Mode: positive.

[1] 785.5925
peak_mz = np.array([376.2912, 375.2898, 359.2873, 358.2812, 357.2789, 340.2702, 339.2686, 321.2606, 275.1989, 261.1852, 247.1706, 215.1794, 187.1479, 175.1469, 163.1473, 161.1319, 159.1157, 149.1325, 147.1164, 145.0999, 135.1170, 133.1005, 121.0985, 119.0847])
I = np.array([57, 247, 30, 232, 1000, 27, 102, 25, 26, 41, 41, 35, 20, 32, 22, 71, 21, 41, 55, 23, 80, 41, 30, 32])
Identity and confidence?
The ion is C48H81O8+. Likely class: Steroids and steroid derivatives. Confidence 1.00. Observed at 231 s.
Possible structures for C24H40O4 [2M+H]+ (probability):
- ChenoDeoxyCholic acid, CC(CCC(=O)O)C1CCC2C3C(O)CC4CC(O)CCC4(C)C3CCC12C (30%)
- Hyodeoxycholic acid, CC(CCC(=O)O)C1CCC2C3CC(O)C4CC(O)CCC4(C)C3CCC12C (6%)
- none of these (64%)
Annotated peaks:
- 133.1005 C10H13+
- 135.1170 C10H15+
- 147.1164 C11H15+
- 149.1325 C11H17+
- 161.1319 C12H17+
- 339.2686 C24H35O+
- 357.2789 C24H37O2+

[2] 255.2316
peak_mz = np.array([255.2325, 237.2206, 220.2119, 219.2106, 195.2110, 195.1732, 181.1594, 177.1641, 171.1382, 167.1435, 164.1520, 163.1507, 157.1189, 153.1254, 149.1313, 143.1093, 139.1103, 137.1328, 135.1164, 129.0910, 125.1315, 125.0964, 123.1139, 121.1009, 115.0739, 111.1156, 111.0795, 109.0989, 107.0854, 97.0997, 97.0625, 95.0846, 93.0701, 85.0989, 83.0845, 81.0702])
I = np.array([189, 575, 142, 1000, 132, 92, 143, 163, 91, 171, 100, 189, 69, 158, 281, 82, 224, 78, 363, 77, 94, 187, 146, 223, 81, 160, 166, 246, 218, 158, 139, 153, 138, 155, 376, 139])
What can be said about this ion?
The ion is C16H31O2+. Confidence 1.00. Observed at 280 s.
Annotated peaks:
- 81.0702 C6H9+
- 83.0845 C6H11+
- 93.0701 C7H9+
- 95.0846 C7H11+
- 107.0854 C8H11+
- 111.0795 C7H11O+
- 111.1156 C8H15+
- 121.1009 C9H13+
- 125.0964 C8H13O+
- 125.1315 C9H17+
- 129.0910 C7H13O2+
- 135.1164 C10H15+
- 137.1328 C10H17+
- 139.1103 C9H15O+
- 171.1382 C10H19O2+ (C6H12 lost)
- 177.1641 C13H21+ (C3H10O2 lost)
- 195.1732 C13H23O+ (C3H8O lost)
- 195.2110 C14H27+ (C2H4O2 lost)
- 219.2106 C16H27+ (2 H2O lost)
- 237.2206 C16H29O+ (H2O lost)
- 255.2325 precursor

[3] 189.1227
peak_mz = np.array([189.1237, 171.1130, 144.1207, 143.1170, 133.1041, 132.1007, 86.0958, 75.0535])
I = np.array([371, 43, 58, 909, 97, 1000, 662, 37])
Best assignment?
C8H17N2O3+; most likely C8H16N2O3 as [M+H]+. No structure assigned. Likely class: Carboxylic acids and derivatives. Confidence 0.96. Observed at 36 s.
Possible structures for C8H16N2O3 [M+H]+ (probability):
- Gly-Ile, CCC(C)C(NC(=O)CN)C(=O)O (15%)
- Gly-Leu, CC(C)CC(NC(=O)CN)C(=O)O (12%)
- none of these (73%)
Annotated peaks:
- 86.0958 C5H12N+
- 132.1007 C6H14NO2+ (C2H3NO lost)
- 143.1170 C7H15N2O+ (CH2O2 lost)
- 171.1130 C8H15N2O2+ (H2O lost)
- 189.1237 precursor

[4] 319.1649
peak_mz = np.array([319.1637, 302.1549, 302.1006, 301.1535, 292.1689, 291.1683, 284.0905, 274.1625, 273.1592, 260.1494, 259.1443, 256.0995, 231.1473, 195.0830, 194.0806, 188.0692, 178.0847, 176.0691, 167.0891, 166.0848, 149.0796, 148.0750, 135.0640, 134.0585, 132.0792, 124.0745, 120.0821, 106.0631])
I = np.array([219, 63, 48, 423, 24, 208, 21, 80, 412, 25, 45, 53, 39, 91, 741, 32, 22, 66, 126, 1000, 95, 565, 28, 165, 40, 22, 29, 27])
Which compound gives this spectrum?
C17H23N2O4+; most likely C17H22N2O4 as [M+H]+. No structure assigned. Confidence 0.96. Observed at 166 s.
Annotated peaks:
- 134.0585 C8H8NO+
- 148.0750 C9H10NO+
- 166.0848 C9H12NO2+
- 176.0691 C10H10NO2+
- 194.0806 C10H12NO3+
- 259.1443 C15H19N2O2+ (C2H4O2 lost)
- 273.1592 C16H21N2O2+ (CH2O2 lost)
- 291.1683 C16H23N2O3+ (CO lost)
- 301.1535 C17H21N2O3+ (H2O lost)
- 319.1637 precursor

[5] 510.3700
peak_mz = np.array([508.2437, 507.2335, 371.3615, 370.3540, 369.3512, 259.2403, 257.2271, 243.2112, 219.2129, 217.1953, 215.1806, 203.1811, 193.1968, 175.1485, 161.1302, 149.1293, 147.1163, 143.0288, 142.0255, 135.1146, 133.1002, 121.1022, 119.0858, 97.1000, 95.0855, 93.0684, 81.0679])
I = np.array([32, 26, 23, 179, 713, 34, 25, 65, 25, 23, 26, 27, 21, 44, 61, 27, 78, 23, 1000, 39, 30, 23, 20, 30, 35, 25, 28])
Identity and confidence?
C29H52NO4P, [M+H]+: CC(C)CCCC(C)C1CCC2C3CC=C4CC(OP(=O)(O)OCCN)CCC4(C)C3CCC12C or an isomer (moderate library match). Observed at 379 s.
Annotated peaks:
- 95.0855 C7H11+
- 97.1000 C7H13+
- 119.0858 C9H11+
- 133.1002 C10H13+
- 142.0255 C2H9NO4P+
- 147.1163 C11H15+
- 175.1485 C13H19+
- 217.1953 C16H25+
- 259.2403 C19H31+
- 369.3512 C27H45+

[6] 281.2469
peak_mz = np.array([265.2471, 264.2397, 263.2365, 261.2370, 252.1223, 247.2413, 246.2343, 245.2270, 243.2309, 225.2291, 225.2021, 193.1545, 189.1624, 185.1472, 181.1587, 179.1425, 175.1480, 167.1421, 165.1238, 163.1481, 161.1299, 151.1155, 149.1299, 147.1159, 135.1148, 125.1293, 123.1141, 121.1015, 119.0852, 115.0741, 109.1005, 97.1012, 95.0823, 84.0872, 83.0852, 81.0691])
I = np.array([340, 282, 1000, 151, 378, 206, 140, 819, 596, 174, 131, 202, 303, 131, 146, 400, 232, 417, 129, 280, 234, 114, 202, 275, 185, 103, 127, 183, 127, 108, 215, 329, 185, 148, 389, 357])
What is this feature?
The ion is C18H33O2+. Confidence 1.00. Observed at 388 s.
Annotated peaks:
- 81.0691 C6H9+
- 83.0852 C6H11+
- 97.1012 C7H13+
- 109.1005 C8H13+
- 115.0741 C6H11O2+
- 119.0852 C9H11+
- 121.1015 C9H13+
- 147.1159 C11H15+
- 163.1481 C12H19+
- 167.1421 C11H19O+
- 179.1425 C12H19O+
- 181.1587 C12H21O+
- 243.2309 C15H31O2+ (C3H2 lost)
- 246.2343 C18H30+•
- 263.2365 C18H31O+ (H2O lost)

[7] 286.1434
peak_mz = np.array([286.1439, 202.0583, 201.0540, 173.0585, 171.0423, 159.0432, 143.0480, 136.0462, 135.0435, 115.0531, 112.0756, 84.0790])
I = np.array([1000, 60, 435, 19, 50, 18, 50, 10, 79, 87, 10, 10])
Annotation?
C17H19NO3, seen as [M+H]+. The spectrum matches Piperine, O=C(C=CC=Cc1ccc2c(c1)OCO2)N1CCCCC1 (MSI level 2). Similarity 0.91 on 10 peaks. Observed at 228 s.
Annotated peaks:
- 112.0756 C6H10NO+
- 115.0531 C9H7+
- 135.0435 C8H7O2+
- 143.0480 C10H7O+
- 159.0432 C10H7O2+
- 173.0585 C11H9O2+
- 201.0540 C12H9O3+ (C5H11N lost)
- 286.1439 precursor

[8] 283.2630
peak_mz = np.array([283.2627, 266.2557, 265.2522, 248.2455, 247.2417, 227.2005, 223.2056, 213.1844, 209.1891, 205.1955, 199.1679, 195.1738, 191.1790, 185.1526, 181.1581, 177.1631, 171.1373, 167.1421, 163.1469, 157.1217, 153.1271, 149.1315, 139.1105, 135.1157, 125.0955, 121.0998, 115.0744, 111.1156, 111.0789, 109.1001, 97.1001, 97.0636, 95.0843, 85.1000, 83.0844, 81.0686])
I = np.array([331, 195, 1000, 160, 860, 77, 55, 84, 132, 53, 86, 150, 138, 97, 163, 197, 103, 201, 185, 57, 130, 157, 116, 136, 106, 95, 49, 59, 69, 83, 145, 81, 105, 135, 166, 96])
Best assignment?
The ion is C18H35O2+. Confidence 1.00. Observed at 327 s.
Annotated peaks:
- 81.0686 C6H9+
- 83.0844 C6H11+
- 85.1000 C6H13+
- 95.0843 C7H11+
- 97.0636 C6H9O+
- 97.1001 C7H13+
- 109.1001 C8H13+
- 111.1156 C8H15+
- 115.0744 C6H11O2+
- 121.0998 C9H13+
- 125.0955 C8H13O+
- 135.1157 C10H15+
- 139.1105 C9H15O+
- 149.1315 C11H17+
- 153.1271 C10H17O+
- 157.1217 C9H17O2+
- 167.1421 C11H19O+
- 171.1373 C10H19O2+
- 181.1581 C12H21O+
- 185.1526 C11H21O2+ (C7H14 lost)
- 195.1738 C13H23O+ (C5H12O lost)
- 199.1679 C12H23O2+ (C6H12 lost)
- 209.1891 C14H25O+ (C4H10O lost)
- 213.1844 C13H25O2+ (C5H10 lost)
- 223.2056 C15H27O+ (C3H8O lost)
- 227.2005 C14H27O2+ (C4H8 lost)
- 247.2417 C18H31+ (2 H2O lost)
- 265.2522 C18H33O+ (H2O lost)
- 283.2627 precursor

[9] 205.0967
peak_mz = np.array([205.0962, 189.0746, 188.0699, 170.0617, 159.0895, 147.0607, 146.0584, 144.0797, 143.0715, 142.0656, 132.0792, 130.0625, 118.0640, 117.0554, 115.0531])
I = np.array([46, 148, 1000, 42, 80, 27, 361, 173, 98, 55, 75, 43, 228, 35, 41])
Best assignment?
[M+H]+ of Tryptophan (C11H12N2O2); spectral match. c1ccc2[nH]cc(CC(N)C(=O)O)c2c1 Ambiguous: O=C(O)CNCc1c[nH]c2ccccc12 fits too. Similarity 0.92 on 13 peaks. Observed at 50 s.
Annotated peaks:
- 115.0531 C9H7+ (C2H6N2O2 lost)
- 118.0640 C8H8N+ (C3H5NO2 lost)
- 142.0656 C10H8N+ (CH5NO2 lost)
- 144.0797 C10H10N+ (CH3NO2 lost)
- 188.0699 C11H10NO2+ (NH3 lost)
- 205.0962 precursor

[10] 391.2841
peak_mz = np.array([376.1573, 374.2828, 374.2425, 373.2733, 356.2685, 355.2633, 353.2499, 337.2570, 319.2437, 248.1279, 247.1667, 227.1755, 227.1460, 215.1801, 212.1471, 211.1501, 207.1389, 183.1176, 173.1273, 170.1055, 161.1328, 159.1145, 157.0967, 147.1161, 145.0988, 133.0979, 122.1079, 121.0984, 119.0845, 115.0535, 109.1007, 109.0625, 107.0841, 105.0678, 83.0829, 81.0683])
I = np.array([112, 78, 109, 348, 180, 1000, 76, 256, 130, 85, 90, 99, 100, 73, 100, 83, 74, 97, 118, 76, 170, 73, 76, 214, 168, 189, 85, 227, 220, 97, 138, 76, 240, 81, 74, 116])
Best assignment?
The ion is C24H39O4+. Confidence 1.00. Observed at 177 s.
Annotated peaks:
- 107.0841 C8H11+
- 109.1007 C8H13+
- 115.0535 C9H7+
- 119.0845 C9H11+
- 147.1161 C11H15+
- 161.1328 C12H17+
- 355.2633 C24H35O2+ (2 H2O lost)
- 373.2733 C24H37O3+ (H2O lost)

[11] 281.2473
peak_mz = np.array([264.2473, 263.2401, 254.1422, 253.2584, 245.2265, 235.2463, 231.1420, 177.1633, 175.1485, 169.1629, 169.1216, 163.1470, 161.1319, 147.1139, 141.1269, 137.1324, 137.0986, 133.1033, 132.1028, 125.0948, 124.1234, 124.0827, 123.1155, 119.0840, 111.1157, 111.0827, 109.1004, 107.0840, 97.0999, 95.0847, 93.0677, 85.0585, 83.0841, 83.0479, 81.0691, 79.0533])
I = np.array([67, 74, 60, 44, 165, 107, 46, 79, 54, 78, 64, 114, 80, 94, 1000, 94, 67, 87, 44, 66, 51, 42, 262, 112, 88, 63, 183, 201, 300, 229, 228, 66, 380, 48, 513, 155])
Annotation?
The ion is C18H33O2+. Confidence 1.00. Observed at 343 s.
Annotated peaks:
- 79.0533 C6H7+
- 81.0691 C6H9+
- 83.0479 C5H7O+
- 95.0847 C7H11+
- 97.0999 C7H13+
- 109.1004 C8H13+
- 111.1157 C8H15+
- 123.1155 C9H15+
- 125.0948 C8H13O+
- 137.1324 C10H17+
- 141.1269 C9H17O+
- 163.1470 C12H19+
- 169.1216 C10H17O2+
- 177.1633 C13H21+
- 245.2265 C18H29+ (2 H2O lost)

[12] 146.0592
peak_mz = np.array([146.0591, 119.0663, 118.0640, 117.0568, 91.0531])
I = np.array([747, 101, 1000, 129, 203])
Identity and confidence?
The ion is C9H8NO+. Confidence 1.00. Observed at 157 s.
Annotated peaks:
- 91.0531 C7H7+ (C2HNO lost)
- 117.0568 C8H7N+•
- 118.0640 C8H8N+ (CO lost)
- 146.0591 precursor

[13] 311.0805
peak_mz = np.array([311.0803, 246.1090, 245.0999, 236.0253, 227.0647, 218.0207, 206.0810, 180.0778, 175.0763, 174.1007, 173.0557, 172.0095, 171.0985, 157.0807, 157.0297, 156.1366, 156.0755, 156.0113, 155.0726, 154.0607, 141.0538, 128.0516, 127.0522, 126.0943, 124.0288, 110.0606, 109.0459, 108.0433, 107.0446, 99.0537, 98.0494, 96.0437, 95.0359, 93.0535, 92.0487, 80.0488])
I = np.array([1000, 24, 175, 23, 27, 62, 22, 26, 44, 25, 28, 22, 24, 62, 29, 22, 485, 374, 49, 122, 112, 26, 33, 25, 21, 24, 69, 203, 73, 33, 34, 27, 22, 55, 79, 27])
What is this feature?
Tentative: Sulfadimethoxine (C12H14N4O4S, [M+H]+), COc1cc(NS(=O)(=O)c2ccc(N)cc2)nc(OC)n1, or a close isomer. Alternative with the same formula: Sulfadoxine (COc1ncnc(NS(=O)(=O)c2ccc(N)cc2)c1OC). Class: Benzenoids > Benzene and substituted derivatives. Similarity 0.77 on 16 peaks. Observed at 171 s.
Annotated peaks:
- 80.0488 C5H6N+
- 92.0487 C6H6N+
- 93.0535 C3H9O3+
- 108.0433 C6H6NO+
- 110.0606 C6H8NO+
- 141.0538 C7H9O3+
- 154.0607 C6H8N3O2+
- 155.0726 C11H9N+•
- 156.0113 C6H6NO2S+
- 156.0755 C6H10N3O2+
- 173.0557 C6H9N2O4+
- 311.0803 precursor

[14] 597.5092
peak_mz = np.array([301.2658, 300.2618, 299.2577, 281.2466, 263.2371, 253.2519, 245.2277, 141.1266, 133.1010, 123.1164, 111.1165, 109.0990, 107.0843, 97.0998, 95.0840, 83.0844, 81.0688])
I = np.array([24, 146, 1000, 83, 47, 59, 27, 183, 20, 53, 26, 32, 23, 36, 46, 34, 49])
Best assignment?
The ion is C36H69O6+. Likely class: Fatty Acyls. Confidence 1.00. Observed at 342 s.
Annotated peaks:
- 81.0688 C6H9+
- 123.1164 C9H15+
- 141.1266 C9H17O+
- 253.2519 C17H33O+
- 263.2371 C18H31O+
- 281.2466 C18H33O2+
- 299.2577 C18H35O3+

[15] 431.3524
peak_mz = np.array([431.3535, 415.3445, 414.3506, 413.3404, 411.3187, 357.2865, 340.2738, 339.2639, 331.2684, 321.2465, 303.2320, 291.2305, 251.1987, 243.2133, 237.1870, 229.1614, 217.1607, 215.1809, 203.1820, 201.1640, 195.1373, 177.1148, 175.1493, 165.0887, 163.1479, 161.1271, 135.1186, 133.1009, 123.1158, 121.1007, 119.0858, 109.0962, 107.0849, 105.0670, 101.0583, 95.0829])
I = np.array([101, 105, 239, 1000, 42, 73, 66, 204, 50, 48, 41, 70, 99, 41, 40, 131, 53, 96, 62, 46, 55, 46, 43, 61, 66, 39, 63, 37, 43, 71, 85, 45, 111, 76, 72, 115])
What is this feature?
The ion is C28H47O3+. Confidence 0.97. Observed at 385 s.
Annotated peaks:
- 101.0583 C5H9O2+
- 107.0849 C8H11+
- 119.0858 C9H11+
- 121.1007 C9H13+
- 123.1158 C9H15+
- 163.1479 C12H19+
- 195.1373 C12H19O2+
- 251.1987 C16H27O2+
- 291.2305 C19H31O2+
- 303.2320 C20H31O2+
- 413.3404 C28H45O2+ (H2O lost)
- 431.3535 precursor

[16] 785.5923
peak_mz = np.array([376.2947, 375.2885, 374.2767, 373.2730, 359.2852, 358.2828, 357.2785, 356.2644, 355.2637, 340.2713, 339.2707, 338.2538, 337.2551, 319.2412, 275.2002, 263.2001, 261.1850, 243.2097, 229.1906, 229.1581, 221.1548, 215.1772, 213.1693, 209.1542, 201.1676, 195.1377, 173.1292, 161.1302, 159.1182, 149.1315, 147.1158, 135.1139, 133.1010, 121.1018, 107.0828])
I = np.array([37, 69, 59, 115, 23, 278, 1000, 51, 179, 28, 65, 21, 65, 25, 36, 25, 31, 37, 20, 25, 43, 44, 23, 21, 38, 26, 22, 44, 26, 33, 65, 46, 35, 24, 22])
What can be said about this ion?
The ion is C48H81O8+. Likely class: Steroids and steroid derivatives. Confidence 1.00. Observed at 255 s.
Possible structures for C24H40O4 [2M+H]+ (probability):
- Deoxycholic acid, CC(CCC(=O)O)C1CCC2C3CCC4CC(O)CCC4(C)C3CC(O)C12C (30%)
- ChenoDeoxyCholic acid, CC(CCC(=O)O)C1CCC2C3C(O)CC4CC(O)CCC4(C)C3CCC12C (13%)
- Hyodeoxycholic acid, CC(CCC(=O)O)C1CCC2C3CC(O)C4CC(O)CCC4(C)C3CCC12C (5%)
- CC(CCC(=O)O)C1CCC2C3CCC4CC(O)CCC4(C)C3C(O)CC12C (4%)
- 1beta,3alpha-Dihydroxy-5beta-cholan-24-oic Acid, CC(CCC(=O)O)C1CCC2C3CCC4CC(O)CC(O)C4(C)C3CCC12C (3%)
- none of these (45%)
Annotated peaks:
- 147.1158 C11H15+
- 357.2785 C24H37O2+
- 373.2730 C24H37O3+
- 375.2885 C24H39O3+

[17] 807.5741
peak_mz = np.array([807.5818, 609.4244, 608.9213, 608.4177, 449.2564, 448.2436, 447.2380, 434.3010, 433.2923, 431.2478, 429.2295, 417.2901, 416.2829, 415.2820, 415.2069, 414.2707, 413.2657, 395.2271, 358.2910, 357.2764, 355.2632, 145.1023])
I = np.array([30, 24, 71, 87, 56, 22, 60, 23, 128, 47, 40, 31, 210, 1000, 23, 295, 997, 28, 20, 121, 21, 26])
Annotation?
The ion is C48H80NaO8+. Confidence 0.96. Observed at 255 s.
Annotated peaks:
- 447.2380 C25H35O7+

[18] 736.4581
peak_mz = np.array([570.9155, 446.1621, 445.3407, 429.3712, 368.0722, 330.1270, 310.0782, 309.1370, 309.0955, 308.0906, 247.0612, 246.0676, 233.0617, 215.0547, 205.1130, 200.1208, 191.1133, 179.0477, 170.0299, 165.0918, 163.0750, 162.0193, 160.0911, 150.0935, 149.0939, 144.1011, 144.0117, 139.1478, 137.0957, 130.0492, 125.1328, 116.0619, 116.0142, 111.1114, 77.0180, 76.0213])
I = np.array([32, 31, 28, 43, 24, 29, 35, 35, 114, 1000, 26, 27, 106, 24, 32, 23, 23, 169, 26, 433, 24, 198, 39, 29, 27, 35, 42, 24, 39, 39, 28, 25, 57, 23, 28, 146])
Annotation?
C39H66N3O8S+; most likely C39H65N3O8S as [M+H]+. No structure assigned. Confidence 0.91. Observed at 408 s.
Annotated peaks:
- 76.0213 C2H6NS+
- 144.0117 C5H6NO2S+
- 233.0617 C13H13O2S+
- 429.3712 C29H49O2+

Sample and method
Organism: Homo sapiens
Mass spectrometer: maXis
Extract: methanol-water (1:1)
Clinical group: healthy
Method: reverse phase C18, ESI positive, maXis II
Material: feces
Dataset: twin study
